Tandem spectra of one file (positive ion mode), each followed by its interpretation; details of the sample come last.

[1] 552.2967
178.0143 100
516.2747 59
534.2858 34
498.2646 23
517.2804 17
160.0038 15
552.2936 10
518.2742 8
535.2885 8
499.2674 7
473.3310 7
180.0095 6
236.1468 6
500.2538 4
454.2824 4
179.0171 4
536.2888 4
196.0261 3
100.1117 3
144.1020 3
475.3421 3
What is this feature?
Ion C27H47NNaO7S+, likely [M+Na]+ of C27H47NO7S; structure open. Class: Steroids and steroid derivatives. Estimated probability 0.98. Retention 5.3 min.
Fragment ions: 552.2936 = C27H47NNaO7S+ (precursor) | 534.2858 = C27H45NNaO6S+ loss of H2O | 454.2824 = C21H44NO7S+ loss of C6H3Na | 236.1468 = C14H22NS+ | 180.0095 = C6H7NNaO2S+
Candidates for C27H47NO7S [M+Na]+, with the chance of each: 30% CC(CCC(=O)NC(CO)CS(=O)(=O)O)C1CCC2C3CCC4CC(O)CCC4(C)C3CC(O)C12C | 11% CC(CCC(=O)NC(CO)CS(=O)(=O)O)C1CCC2C3C(O)CC4CC(O)CCC4(C)C3CCC12C (in silico) | 59% not listed

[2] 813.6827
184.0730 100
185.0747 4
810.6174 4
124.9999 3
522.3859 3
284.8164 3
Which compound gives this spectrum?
SM 42:2;O2, C47H93N2O6P, [M+H]+; sphingomyelin by its class-specific fragments. Retention 10.0 min.
Fragment ions: 184.0730 = C5H15NO4P+

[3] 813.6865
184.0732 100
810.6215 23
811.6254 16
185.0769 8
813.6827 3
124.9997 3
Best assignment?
sphingomyelin; SM 42:2;O2; C47H93N2O6P; [M+H]+. Only the total of carbons and double bonds is known. Retention 9.2 min.
Fragment ions: 813.6827 = C47H94N2O6P+ (precursor) | 184.0732 = C5H15NO4P+

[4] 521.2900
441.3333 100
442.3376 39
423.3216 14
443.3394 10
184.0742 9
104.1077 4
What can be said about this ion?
Ion C27H46NaO6S+, likely [M+Na]+ of C27H46O6S; structure open. Estimated probability 0.97. Retention 6.7 min.
Fragment ions: 441.3333 = C27H46NaO3+ loss of SO3

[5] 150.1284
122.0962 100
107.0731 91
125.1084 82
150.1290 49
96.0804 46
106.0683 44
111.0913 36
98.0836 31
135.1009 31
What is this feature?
The ion is C10H16N+. Estimated probability 1.00. Retention 12.2 min.
Fragment ions: 150.1290 = C10H16N+ (precursor) | 122.0962 = C8H12N+ loss of C2H4 | 107.0731 = C7H9N+• | 96.0804 = C6H10N+ loss of C4H6

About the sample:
Organism or sample type: Kyphosus hawaiiensis
Mass spectrometer: maXis
Preparation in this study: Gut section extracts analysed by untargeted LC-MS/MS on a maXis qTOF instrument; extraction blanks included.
Run details: material: stomach; treatment: Sargassum diet; setting: farmed
Project: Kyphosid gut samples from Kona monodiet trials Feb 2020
